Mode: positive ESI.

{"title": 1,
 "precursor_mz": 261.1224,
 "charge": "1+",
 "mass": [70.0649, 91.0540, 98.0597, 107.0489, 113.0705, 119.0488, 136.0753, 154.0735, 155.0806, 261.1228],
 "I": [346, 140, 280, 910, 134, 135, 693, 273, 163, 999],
 "ion": ["C4H8N+ pyrrolinium (proline/pyrrolidine immonium)", "C7H7+ benzyl/tropylium", "C5H8NO+", "C7H7O+ hydroxybenzyl", "C5H9N2O+", "C8H7O+", "C8H10NO+ tyrosine immonium", "", "C7H11N2O2+ (*C1N=C(O)C2CCCN2C1=O)", "C14H17N2O3+ (precursor)"]}
Call: cyclo(tyrosyl-prolyl), C14H16N2O3, [M+H]+, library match (level 2). SMILES O=C1C(Cc2ccc(O)cc2)N=C(O)C2CCCN12. Belongs to Carboxylic acids and derivatives. RT 1.8 min.

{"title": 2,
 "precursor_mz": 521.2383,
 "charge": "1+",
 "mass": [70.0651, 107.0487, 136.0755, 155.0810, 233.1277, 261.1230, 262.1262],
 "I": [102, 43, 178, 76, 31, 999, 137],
 "ion": ["C4H8N+", "C7H7O+", "C8H10NO+", "C7H11N2O2+", "", "C14H17N2O3+", ""]}
Call: Composition C28H33N4O6+; not identified further. Class: Carboxylic acids and derivatives. Confidence 1.00. RT 1.9 min.

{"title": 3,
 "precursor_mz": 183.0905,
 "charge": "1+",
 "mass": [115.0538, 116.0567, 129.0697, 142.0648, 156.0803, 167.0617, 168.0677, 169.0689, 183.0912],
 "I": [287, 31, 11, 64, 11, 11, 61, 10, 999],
 "ion": ["C9H7+", "", "", "C10H8N+", "", "", "", "", "C12H11N2+ (precursor)"]}
Call: C12H10N2, seen as [M+H]+; assigned to Harman, Cc1nccc2c1[nH]c1ccccc12. Class: Harmala alkaloids. Confidence 0.93. RT 4.4 min.
Candidates for C12H10N2 [M+H]+, with the chance of each: Harman, Cc1nccc2c1[nH]c1ccccc12, p=93%; not listed, p=7%

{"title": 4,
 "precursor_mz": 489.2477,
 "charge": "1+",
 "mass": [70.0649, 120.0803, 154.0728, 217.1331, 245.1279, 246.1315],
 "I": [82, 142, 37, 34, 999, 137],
 "ion": ["C4H8N+", "C8H10N+", "", "", "C14H17N2O2+", ""]}
Call: Composition C28H33N4O4+; not identified further. Class: Carboxylic acids and derivatives. Confidence 1.00. RT 4.6 min.

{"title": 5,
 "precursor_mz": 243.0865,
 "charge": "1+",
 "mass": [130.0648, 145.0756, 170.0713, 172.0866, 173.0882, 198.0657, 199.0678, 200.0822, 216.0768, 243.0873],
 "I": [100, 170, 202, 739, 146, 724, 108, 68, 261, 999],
 "ion": ["C9H8N+", "C9H9N2+", "C10H8N3+", "C10H10N3+", "", "C11H8N3O+", "", "C11H10N3O+", "C11H10N3O2+", "C12H11N4O2+ (precursor)"]}
Call: Putatively lumichrome (C12H10N4O2, [M+H]+): c1(O)nc(O)c2nc3cc(C)c(C)cc3nc2n1 Isomers are not excluded. Class: Organoheterocyclic compounds > Pteridines and derivatives. RT 5.4 min.

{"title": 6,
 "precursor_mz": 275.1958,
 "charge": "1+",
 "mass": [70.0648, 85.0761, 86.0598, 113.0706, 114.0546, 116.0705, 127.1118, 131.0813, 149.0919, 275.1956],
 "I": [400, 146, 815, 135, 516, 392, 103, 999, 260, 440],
 "ion": ["C4H8N+", "C4H9N2+", "C4H8NO+", "C5H9N2O+", "C5H8NO2+", "C5H10NO2+", "C8H15O+", "C5H11N2O2+", "C5H13N2O3+", "C13H27N2O4+ (precursor)"]}
Call: Ion C13H27N2O4+, likely [M+H]+ of C13H26N2O4; structure open. Class: Carboxylic acids and derivatives. Confidence 1.00. RT 5.9 min.
Candidates for C13H26N2O4 [M+H]+, with the chance of each: CCCCCCCC(=O)N(O)CCCC(N)C(=O)O (in silico), p=13%; not listed, p=87%

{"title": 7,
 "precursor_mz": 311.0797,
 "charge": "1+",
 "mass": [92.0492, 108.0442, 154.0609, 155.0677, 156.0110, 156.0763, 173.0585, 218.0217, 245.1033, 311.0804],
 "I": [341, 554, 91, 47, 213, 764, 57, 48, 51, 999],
 "ion": ["C6H6N+", "C6H6NO+", "C6H8N3O2+", "", "C6H6NO2S+", "C6H10N3O2+", "", "C6H8N3O4S+", "C12H13N4O2+", "C12H15N4O4S+ (precursor)"]}
Call: Level 2: Sulfadimethoxine | C12H14N4O4S | [M+H]+ | COc1cc(NS(=O)(=O)c2ccc(N)cc2)nc(OC)n1 Could also be Sulfadoxine (COc1ncnc(NS(=O)(=O)c2ccc(N)cc2)c1OC). Compound class: Benzenoids / Benzene and substituted derivatives. RT 6.1 min.

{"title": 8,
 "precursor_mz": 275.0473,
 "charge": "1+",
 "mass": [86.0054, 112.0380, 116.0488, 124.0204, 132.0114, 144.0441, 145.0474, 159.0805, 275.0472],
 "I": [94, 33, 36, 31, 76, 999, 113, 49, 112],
 "ion": ["C3H4NS+", "", "", "", "C4H6NO2S+", "C9H6NO+", "", "C11H11O+", "C13H11N2O3S+ (precursor)"]}
Call: Ion C13H11N2O3S+, likely [M+H]+ of C13H10N2O3S; structure open. Confidence 0.98. RT 6.9 min.
Candidates for C13H10N2O3S [M+H]+, with the chance of each: Indolokine A4, O=C(C1=NC(C(=O)O)CS1)c1c[nH]c2ccccc12, p=49%; not listed, p=51%

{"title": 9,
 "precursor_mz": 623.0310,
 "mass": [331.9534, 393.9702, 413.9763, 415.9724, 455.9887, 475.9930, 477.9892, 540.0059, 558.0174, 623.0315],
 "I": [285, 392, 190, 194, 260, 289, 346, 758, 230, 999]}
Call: Unassigned. RT 7.7 min.

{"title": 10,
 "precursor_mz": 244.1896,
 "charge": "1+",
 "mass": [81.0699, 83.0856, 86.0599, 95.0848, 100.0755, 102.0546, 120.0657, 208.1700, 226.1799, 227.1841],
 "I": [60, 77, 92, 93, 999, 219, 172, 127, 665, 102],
 "ion": ["C6H9+", "C6H11+", "C4H8NO+", "C7H11+", "C5H10NO+", "C4H8NO2+", "C4H10NO3+", "C13H22NO+", "C13H24NO2+", ""]}
Call: Ion C13H26NO3+, likely [M+H]+ of C13H25NO3; structure open. Confidence 0.82. RT 7.7 min.

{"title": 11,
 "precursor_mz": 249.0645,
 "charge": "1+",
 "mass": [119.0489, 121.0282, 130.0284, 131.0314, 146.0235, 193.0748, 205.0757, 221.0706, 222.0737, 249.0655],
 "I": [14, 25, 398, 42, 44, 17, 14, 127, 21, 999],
 "ion": ["", "C7H5O2+", "", "", "", "C13H9N2+", "C14H9N2+", "C14H9N2O+", "", "C15H9N2O2+ (precursor)"]}
Call: [M+H]+, C15H8N2O2, O=C1c2ccccc2-n2c1nc1ccccc1c2=O, Tryptanthrin [level 2] Stereochemistry is not determined. Class: Organoheterocyclic compounds > Diazanaphthalenes. RT 7.9 min.

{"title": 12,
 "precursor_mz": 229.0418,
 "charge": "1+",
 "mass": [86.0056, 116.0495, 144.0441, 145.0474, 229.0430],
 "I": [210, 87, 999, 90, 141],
 "ion": ["C3H4NS+", "C8H6N+", "C9H6NO+", "", "C12H9N2OS+ (precursor)"]}
Call: Ion C12H9N2OS+, likely [M+H]+ of C12H8N2OS; structure open. Class: Indoles and derivatives. Confidence 1.00. RT 8.2 min.
Candidates for C12H8N2OS [M+H]+, with the chance of each: Indothiazinone, O=C(c1nccs1)c1c[nH]c2ccccc12, p=30%; O=C(c1cncs1)c1c[nH]c2ccccc12 (in silico), p=6%; not listed, p=64%

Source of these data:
Species: Burkholderia cenocepacia
Instrument: impact II
Method: positive mode, impact II
Medium: M9 minimal medium
Extract: ethyl acetate
Strain: J2315
Study: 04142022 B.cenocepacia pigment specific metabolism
